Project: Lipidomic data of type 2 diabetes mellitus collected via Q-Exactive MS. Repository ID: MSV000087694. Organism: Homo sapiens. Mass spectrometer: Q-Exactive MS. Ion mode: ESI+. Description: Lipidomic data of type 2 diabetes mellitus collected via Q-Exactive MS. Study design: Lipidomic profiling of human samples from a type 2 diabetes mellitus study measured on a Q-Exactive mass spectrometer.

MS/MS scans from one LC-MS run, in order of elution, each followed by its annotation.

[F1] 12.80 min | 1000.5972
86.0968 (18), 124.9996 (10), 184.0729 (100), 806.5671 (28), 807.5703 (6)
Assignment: Unknown.

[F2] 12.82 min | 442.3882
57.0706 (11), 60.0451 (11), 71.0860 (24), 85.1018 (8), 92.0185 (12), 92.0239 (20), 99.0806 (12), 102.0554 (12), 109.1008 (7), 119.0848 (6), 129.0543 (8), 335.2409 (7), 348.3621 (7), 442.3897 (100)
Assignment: Ion formula C26H52NO4+; adduct and structure open. Estimated probability 0.92.
Chance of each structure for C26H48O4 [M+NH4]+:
- 23% DINCH, CC(C)CCCCCCOC(=O)C1CCCCC1C(=O)OCCCCCCC(C)C
- 77% other
Annotated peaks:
- 57.0706 C4H9+
- 60.0451 C2H6NO+
- 71.0860 C5H11+
- 85.1018 C6H13+
- 99.0806 C6H11O+
- 102.0554 C4H8NO2+
- 109.1008 C8H13+
- 119.0848 C9H11+
- 129.0543 C6H9O3+
- 348.3621 C24H46N+ loss of C2H6O4
- 442.3897 C26H52NO4+ precursor

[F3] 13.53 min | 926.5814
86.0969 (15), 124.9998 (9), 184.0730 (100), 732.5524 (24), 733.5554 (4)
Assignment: Unknown.

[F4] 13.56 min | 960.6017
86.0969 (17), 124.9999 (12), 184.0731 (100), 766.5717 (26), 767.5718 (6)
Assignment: Unknown.

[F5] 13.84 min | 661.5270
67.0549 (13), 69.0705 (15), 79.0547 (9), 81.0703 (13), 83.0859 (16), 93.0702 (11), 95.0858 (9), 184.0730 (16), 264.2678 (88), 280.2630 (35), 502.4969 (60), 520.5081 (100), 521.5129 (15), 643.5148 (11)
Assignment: Ion formula C36H74N2O6P+; adduct and structure open. Class: Organic phosphoric acids and derivatives. Estimated probability 1.00.
Annotated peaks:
- 67.0549 C5H7+
- 69.0705 C5H9+
- 79.0547 C6H7+
- 81.0703 C6H9+
- 83.0859 C6H11+
- 93.0702 C7H9+
- 95.0858 C7H11+
- 184.0730 C5H15NO4P+
- 280.2630 C18H34NO+
- 520.5081 C34H66NO2+ loss of C2H8NO4P

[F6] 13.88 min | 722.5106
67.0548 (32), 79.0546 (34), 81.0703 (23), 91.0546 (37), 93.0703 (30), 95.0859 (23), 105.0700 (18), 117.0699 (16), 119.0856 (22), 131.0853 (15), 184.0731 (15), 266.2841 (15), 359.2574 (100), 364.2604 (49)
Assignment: Ion formula C41H73NO7P+; adduct and structure open. Class: Glycerophospholipids. Estimated probability 1.00.
Annotated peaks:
- 67.0548 C5H7+
- 79.0546 C6H7+
- 81.0703 C6H9+
- 91.0546 C7H7+
- 93.0703 C7H9+
- 95.0859 C7H11+
- 105.0700 C8H9+
- 117.0699 C9H9+
- 119.0856 C9H11+
- 131.0853 C10H11+
- 184.0731 C5H15NO4P+
- 266.2841 C18H36N+
- 359.2574 C23H35O3+
- 364.2604 C22H36O4+•

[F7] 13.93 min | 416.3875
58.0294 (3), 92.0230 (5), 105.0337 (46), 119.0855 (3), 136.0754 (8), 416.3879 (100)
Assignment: Likely formula C28H49NO ([M+H]+, ion C28H50NO+). Class: Benzene and substituted derivatives. Estimated probability 0.97.
Chance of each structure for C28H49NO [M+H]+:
- 18% CCCCCCCCCCCCCCCCCCCCN(C)C(=O)c1ccccc1 (in silico)
- 82% other
Annotated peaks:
- 58.0294 C2H4NO+
- 105.0337 C7H5O+
- 119.0855 C9H11+
- 136.0754 C8H10NO+
- 416.3879 C28H50NO+ precursor

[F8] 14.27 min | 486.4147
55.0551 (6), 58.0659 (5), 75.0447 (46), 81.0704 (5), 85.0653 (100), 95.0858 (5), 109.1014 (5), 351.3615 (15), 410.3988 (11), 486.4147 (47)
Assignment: Best ion formula, uncertain: C28H56NO5+. Estimated probability 0.60.
Annotated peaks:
- 55.0551 C4H7+
- 58.0659 C3H8N+
- 75.0447 C3H7O2+
- 81.0704 C6H9+
- 85.0653 C5H9O+
- 95.0858 C7H11+
- 109.1014 C8H13+
- 351.3615 C24H47O+ loss of C4H9NO4
- 410.3988 C26H52NO2+ loss of C2H4O3
- 486.4147 C28H56NO5+ precursor

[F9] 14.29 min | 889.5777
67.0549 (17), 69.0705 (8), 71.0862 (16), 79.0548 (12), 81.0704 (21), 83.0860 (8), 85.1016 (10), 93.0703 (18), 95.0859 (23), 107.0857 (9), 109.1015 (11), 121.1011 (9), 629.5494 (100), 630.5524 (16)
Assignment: Likely formula C47H85O13P ([M+H]+, ion C47H86O13P+). Class: Glycerophospholipids. Estimated probability 0.97.
Annotated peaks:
- 67.0549 C5H7+
- 69.0705 C5H9+
- 71.0862 C5H11+
- 79.0548 C6H7+
- 81.0704 C6H9+
- 83.0860 C6H11+
- 85.1016 C6H13+
- 93.0703 C7H9+
- 95.0859 C7H11+
- 107.0857 C8H11+
- 109.1015 C8H13+
- 121.1011 C9H13+
- 629.5494 C41H73O4+

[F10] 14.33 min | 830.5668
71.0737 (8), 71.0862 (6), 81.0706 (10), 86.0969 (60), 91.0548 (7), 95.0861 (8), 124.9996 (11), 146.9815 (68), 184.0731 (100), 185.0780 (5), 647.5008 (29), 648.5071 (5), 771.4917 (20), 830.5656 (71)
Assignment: Ion formula C46H82NNaO8P+; adduct and structure open. Class: Glycerophospholipids. Estimated probability 0.92.
Annotated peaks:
- 71.0862 C5H11+
- 81.0706 C6H9+
- 86.0969 C5H12N+
- 91.0548 C7H7+
- 95.0861 C7H11+
- 146.9815 C2H5NaO4P+
- 830.5656 C46H82NNaO8P+ precursor

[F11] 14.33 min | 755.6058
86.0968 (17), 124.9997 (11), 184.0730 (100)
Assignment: SM 38:3;O2, C43H83N2O6P, [M+H]+; sphingomyelin by its class-specific fragments.
Annotated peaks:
- 86.0968 C5H12N+
- 124.9997 C2H6O4P+
- 184.0730 C5H15NO4P+

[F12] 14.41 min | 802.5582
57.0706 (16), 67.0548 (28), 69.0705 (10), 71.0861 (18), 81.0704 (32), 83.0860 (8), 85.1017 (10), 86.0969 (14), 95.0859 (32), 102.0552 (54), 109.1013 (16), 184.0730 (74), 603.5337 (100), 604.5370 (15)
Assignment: Likely formula C43H80NO10P ([M+H]+, ion C43H81NO10P+). Class: Glycerophospholipids. Estimated probability 0.93.
Chance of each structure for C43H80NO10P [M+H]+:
- 44% CCCCCC=CCC=CCCCCCCCC(=O)OC(COC(=O)CCCCCCCCCCCCCCCCC)COP(=O)(O)OCCNCC(=O)O
- 7% CCCCCCCCC=CCCCCCCCC(=O)OCC(COP(=O)(O)OCC(NC)C(=O)O)OC(=O)CCCCCCCC=CCCCCCCCC
- 3% CCCCCCCCC=CCCCCCCCC(=O)OCC(COP(=O)(O)OC(C)C(N)C(=O)O)OC(=O)CCCCCCCC=CCCCCCCCC
- 3% CCCCCCCCC=CCCCCCCCC(=O)OCC(COP(=O)(O)OCC(N)C(=O)OC)OC(=O)CCCCCCCC=CCCCCCCCC
- 43% other
Annotated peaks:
- 57.0706 C4H9+
- 67.0548 C5H7+
- 69.0705 C5H9+
- 71.0861 C5H11+
- 81.0704 C6H9+
- 83.0860 C6H11+
- 85.1017 C6H13+
- 86.0969 C5H12N+
- 95.0859 C7H11+
- 102.0552 C4H8NO2+
- 109.1013 C8H13+
- 184.0730 C5H15NO4P+
- 603.5337 C39H71O4+ loss of C4H10NO6P

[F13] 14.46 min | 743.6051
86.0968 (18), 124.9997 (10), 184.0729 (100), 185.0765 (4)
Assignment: [M+H]+ of SM 37:2;O2, C42H83N2O6P (rule-based lipid annotation).
Annotated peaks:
- 86.0968 C5H12N+
- 124.9997 C2H6O4P+
- 184.0729 C5H15NO4P+

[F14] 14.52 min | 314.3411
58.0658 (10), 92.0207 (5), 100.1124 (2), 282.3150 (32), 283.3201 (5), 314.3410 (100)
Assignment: Ion formula C20H44NO+; adduct and structure open. Estimated probability 0.97.
Annotated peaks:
- 58.0658 C3H8N+
- 100.1124 C6H14N+
- 282.3150 C19H40N+ loss of CH4O
- 314.3410 C20H44NO+ precursor

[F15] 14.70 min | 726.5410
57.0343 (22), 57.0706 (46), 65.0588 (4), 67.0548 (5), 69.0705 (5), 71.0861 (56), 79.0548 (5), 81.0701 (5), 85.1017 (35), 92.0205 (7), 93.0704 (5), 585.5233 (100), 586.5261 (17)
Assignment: Ion formula C41H77NO7P+; adduct and structure open. Class: Glycerophospholipids. Estimated probability 0.98.
Annotated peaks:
- 57.0343 C3H5O+
- 57.0706 C4H9+
- 67.0548 C5H7+
- 69.0705 C5H9+
- 71.0861 C5H11+
- 79.0548 C6H7+
- 81.0701 C6H9+
- 85.1017 C6H13+
- 93.0704 C7H9+
- 585.5233 C39H69O3+ loss of C2H8NO4P

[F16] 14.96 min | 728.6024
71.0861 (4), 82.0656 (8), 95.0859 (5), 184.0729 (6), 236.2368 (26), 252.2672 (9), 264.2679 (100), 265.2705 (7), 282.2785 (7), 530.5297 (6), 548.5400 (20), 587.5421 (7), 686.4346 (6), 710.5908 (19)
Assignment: Lipid: HexCer 18:1;O2/18:0 (C42H81NO8, [M+H]+).
Annotated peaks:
- 71.0861 C5H11+
- 82.0656 C5H8N+
- 95.0859 C7H11+
- 236.2368 C16H30N+
- 530.5297 C36H68NO+ loss of C6H14O7
- 548.5400 C36H70NO2+ loss of C6H12O6
- 587.5421 C39H71O3+ loss of C3H11NO5

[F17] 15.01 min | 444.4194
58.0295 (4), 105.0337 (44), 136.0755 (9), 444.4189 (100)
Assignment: Likely formula C30H53NO ([M+H]+, ion C30H54NO+). Class: Benzene and substituted derivatives. Estimated probability 0.98.
Chance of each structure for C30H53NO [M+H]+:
- 18% CCCCCCCCCCCCCCCCCCCCCCN(C)C(=O)c1ccccc1 (in silico)
- 82% other
Annotated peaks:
- 58.0295 C2H4NO+
- 105.0337 C7H5O+
- 136.0755 C8H10NO+
- 444.4189 C30H54NO+ precursor

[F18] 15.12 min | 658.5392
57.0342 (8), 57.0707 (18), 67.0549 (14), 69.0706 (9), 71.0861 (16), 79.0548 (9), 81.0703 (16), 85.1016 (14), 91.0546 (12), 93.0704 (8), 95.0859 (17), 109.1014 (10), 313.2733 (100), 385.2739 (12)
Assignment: Likely formula C41H68O5 ([M+NH4]+, ion C41H72NO5+). Class: Glycerolipids. Estimated probability 0.99.
Annotated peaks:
- 57.0342 C3H5O+
- 57.0707 C4H9+
- 67.0549 C5H7+
- 69.0706 C5H9+
- 71.0861 C5H11+
- 79.0548 C6H7+
- 81.0703 C6H9+
- 85.1016 C6H13+
- 91.0546 C7H7+
- 93.0704 C7H9+
- 95.0859 C7H11+
- 109.1014 C8H13+
- 313.2733 C19H37O3+
- 385.2739 C25H37O3+

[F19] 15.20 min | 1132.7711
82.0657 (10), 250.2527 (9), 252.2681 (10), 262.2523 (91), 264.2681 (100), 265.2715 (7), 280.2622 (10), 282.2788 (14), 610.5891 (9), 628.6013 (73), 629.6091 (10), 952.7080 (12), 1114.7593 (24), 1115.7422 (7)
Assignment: Likely formula C60H109NO18 ([M+H]+, ion C60H110NO18+). Class: Sphingolipids. Estimated probability 0.98.
Chance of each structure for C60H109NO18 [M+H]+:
- 13% CCCCCCCCC=CCCCCCCCCCCCCCC(=O)NC(COC1OC(CO)C(OC2OC(CO)C(OC3OC(CO)C(O)C(O)C3O)C(O)C2O)C(O)C1O)C(O)C=CCCC=CCCCCCCCCC (in silico)
- 87% other
Annotated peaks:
- 82.0657 C5H8N+
- 250.2527 C17H32N+
- 252.2681 C17H34N+
- 264.2681 C18H34N+
- 282.2788 C18H36NO+
- 629.6091 C39H81O5+
- 952.7080 C54H98NO12+ loss of C6H12O6
- 1114.7593 C60H108NO17+ loss of H2O

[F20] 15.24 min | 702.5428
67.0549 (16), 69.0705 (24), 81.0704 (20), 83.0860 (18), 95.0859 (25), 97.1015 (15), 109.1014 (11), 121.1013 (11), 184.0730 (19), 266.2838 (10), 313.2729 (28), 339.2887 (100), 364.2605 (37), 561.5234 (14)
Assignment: Ion formula C39H77NO7P+; adduct and structure open. Class: Glycerophospholipids. Estimated probability 1.00.
Annotated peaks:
- 67.0549 C5H7+
- 69.0705 C5H9+
- 81.0704 C6H9+
- 83.0860 C6H11+
- 95.0859 C7H11+
- 97.1015 C7H13+
- 109.1014 C8H13+
- 121.1013 C9H13+
- 184.0730 C5H15NO4P+
- 266.2838 C18H36N+
- 339.2887 C21H39O3+
- 364.2605 C18H39NO4P+
- 561.5234 C37H69O3+ loss of C2H8NO4P

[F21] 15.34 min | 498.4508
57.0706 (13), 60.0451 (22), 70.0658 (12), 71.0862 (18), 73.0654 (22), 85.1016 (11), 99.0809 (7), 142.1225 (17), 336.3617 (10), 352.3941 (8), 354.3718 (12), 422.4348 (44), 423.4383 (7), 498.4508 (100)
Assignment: Ion formula C30H60NO4+; adduct and structure open. Estimated probability 0.92.
Annotated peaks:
- 57.0706 C4H9+
- 60.0451 C2H6NO+
- 70.0658 C4H8N+
- 71.0862 C5H11+
- 73.0654 C4H9O+
- 85.1016 C6H13+
- 99.0809 C6H11O+
- 142.1225 C8H16NO+
- 352.3941 C24H50N+ loss of C6H10O4
- 422.4348 C28H56NO+ loss of C2H4O3
- 498.4508 C30H60NO4+ precursor

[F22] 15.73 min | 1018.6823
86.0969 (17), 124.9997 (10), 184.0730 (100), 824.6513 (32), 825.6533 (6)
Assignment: Unassigned.

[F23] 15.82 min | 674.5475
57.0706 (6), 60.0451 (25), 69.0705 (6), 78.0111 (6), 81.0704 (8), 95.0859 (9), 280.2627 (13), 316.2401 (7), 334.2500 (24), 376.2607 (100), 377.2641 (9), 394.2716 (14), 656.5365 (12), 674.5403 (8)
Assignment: C38H77NO6P+ fits the precursor and fragments; [M+H]+ of C38H76NO6P. Structure not assigned.
Annotated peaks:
- 57.0706 C4H9+
- 60.0451 C2H6NO+
- 69.0705 C5H9+
- 81.0704 C6H9+
- 95.0859 C7H11+
- 334.2500 C17H37NO3P+
- 376.2607 C19H39NO4P+
- 394.2716 C19H41NO5P+
- 656.5365 C38H75NO5P+ loss of H2O

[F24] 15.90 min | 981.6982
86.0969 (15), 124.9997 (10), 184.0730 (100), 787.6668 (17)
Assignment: Unassigned.

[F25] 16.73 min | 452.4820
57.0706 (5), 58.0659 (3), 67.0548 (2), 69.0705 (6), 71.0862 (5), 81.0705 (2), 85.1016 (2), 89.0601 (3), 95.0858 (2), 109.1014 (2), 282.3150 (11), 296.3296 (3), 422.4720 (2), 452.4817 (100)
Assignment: Ion formula C30H62NO+; adduct and structure open. Estimated probability 0.92.
Annotated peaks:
- 57.0706 C4H9+
- 58.0659 C3H8N+
- 67.0548 C5H7+
- 69.0705 C5H9+
- 71.0862 C5H11+
- 81.0705 C6H9+
- 85.1016 C6H13+
- 95.0858 C7H11+
- 109.1014 C8H13+
- 282.3150 C19H40N+ loss of C11H22O
- 422.4720 C29H60N+ loss of CH2O
- 452.4817 C30H62NO+ precursor

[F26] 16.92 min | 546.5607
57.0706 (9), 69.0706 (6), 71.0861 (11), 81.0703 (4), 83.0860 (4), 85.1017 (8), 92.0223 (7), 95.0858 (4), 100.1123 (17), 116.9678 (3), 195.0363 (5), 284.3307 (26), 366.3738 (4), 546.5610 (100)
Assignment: Likely formula C37H71NO ([M+H]+, ion C37H72NO+). Estimated probability 0.91.
Annotated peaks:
- 57.0706 C4H9+
- 69.0706 C5H9+
- 71.0861 C5H11+
- 81.0703 C6H9+
- 83.0860 C6H11+
- 85.1017 C6H13+
- 95.0858 C7H11+
- 100.1123 C6H14N+
- 284.3307 C19H42N+
- 366.3738 C24H48NO+ loss of C13H24
- 546.5610 C37H72NO+ precursor

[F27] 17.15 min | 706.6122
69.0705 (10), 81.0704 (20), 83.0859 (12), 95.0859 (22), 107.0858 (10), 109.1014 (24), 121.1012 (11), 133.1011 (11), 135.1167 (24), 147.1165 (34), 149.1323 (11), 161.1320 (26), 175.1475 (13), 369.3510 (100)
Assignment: Lipid CE 20:4;O (C47H76O3, [M+NH4]+); chains and positions are not fixed. Estimated probability 0.93.
Annotated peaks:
- 69.0705 C5H9+
- 81.0704 C6H9+
- 83.0859 C6H11+
- 95.0859 C7H11+
- 107.0858 C8H11+
- 109.1014 C8H13+
- 121.1012 C9H13+
- 133.1011 C10H13+
- 135.1167 C10H15+
- 147.1165 C11H15+
- 149.1323 C11H17+
- 161.1320 C12H17+
- 175.1475 C13H19+
- 369.3510 C27H45+

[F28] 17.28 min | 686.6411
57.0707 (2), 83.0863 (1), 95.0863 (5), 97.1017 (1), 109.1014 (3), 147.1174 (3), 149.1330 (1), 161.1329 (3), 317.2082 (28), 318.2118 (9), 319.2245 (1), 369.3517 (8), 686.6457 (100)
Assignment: Lipid Cer 43:1;O2 (C43H85NO3, [M+Na]+); chains and positions are not fixed. This ion alone may not settle the call. Estimated probability 0.92.
Annotated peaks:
- 57.0707 C4H9+
- 83.0863 C6H11+
- 95.0863 C7H11+
- 97.1017 C7H13+
- 109.1014 C8H13+
- 147.1174 C11H15+
- 149.1330 C11H17+
- 161.1329 C12H17+
- 319.2245 C18H32NaO3+
- 369.3517 C27H45+
- 686.6457 C43H85NNaO3+ precursor

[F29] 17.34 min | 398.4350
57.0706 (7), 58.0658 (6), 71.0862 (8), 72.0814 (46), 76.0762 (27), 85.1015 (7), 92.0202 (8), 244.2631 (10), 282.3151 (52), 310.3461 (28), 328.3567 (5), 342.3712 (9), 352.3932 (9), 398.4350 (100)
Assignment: Ion formula C26H56NO+; adduct and structure open. Estimated probability 0.96.
Annotated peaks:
- 57.0706 C4H9+
- 58.0658 C3H8N+
- 71.0862 C5H11+
- 72.0814 C4H10N+
- 76.0762 C3H10NO+
- 85.1015 C6H13+
- 244.2631 C15H34NO+ loss of C11H22
- 282.3151 C19H40N+ loss of C7H16O
- 352.3932 C24H50N+ loss of C2H6O
- 398.4350 C26H56NO+ precursor

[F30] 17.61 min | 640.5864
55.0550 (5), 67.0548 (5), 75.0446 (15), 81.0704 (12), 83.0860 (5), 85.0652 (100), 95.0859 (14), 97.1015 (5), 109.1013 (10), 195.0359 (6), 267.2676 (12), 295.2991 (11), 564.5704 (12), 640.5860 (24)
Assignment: Best ion formula, uncertain: C39H78NO5+. Estimated probability 0.59.
Annotated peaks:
- 55.0550 C4H7+
- 67.0548 C5H7+
- 75.0446 C3H7O2+
- 81.0704 C6H9+
- 83.0860 C6H11+
- 85.0652 C5H9O+
- 95.0859 C7H11+
- 97.1015 C7H13+
- 109.1013 C8H13+
- 295.2991 C20H39O+
- 564.5704 C37H74NO2+ loss of C2H4O3
- 640.5860 C39H78NO5+ precursor

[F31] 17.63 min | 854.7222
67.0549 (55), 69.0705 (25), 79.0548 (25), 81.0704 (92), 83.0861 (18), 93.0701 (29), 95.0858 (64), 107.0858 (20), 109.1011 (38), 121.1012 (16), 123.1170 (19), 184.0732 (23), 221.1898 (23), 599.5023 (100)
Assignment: Likely formula C54H92O6 ([M+NH4]+, ion C54H96NO6+). Class: Glycerolipids. Estimated probability 0.98.
Annotated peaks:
- 67.0549 C5H7+
- 69.0705 C5H9+
- 79.0548 C6H7+
- 81.0704 C6H9+
- 83.0861 C6H11+
- 93.0701 C7H9+
- 95.0858 C7H11+
- 107.0858 C8H11+
- 109.1011 C8H13+
- 121.1012 C9H13+
- 123.1170 C9H15+
- 184.0732 C9H12O4+•
- 221.1898 C15H25O+
- 599.5023 C39H67O4+

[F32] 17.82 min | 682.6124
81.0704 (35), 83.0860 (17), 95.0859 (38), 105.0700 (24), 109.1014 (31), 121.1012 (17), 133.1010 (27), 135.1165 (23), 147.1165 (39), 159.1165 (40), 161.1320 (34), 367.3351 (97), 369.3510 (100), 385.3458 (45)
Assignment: Likely formula C45H76O3 ([M+NH4]+, ion C45H80NO3+). Class: Steroids and steroid derivatives. Estimated probability 0.92.
Annotated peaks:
- 81.0704 C6H9+
- 83.0860 C6H11+
- 95.0859 C7H11+
- 105.0700 C8H9+
- 109.1014 C8H13+
- 121.1012 C9H13+
- 133.1010 C10H13+
- 135.1165 C10H15+
- 147.1165 C11H15+
- 159.1165 C12H15+
- 161.1320 C12H17+
- 369.3510 C27H45+
- 385.3458 C27H45O+

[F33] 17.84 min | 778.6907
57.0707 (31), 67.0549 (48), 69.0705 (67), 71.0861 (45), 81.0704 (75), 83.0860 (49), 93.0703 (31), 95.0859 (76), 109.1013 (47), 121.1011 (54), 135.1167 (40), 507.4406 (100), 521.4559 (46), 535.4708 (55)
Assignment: Ion formula C48H92NO6+; adduct and structure open. Class: Glycerolipids. Estimated probability 1.00.
Annotated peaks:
- 57.0707 C4H9+
- 67.0549 C5H7+
- 69.0705 C5H9+
- 71.0861 C5H11+
- 81.0704 C6H9+
- 83.0860 C6H11+
- 93.0703 C7H9+
- 95.0859 C7H11+
- 109.1013 C8H13+
- 121.1011 C9H13+
- 135.1167 C10H15+
- 507.4406 C32H59O4+
- 521.4559 C33H61O4+
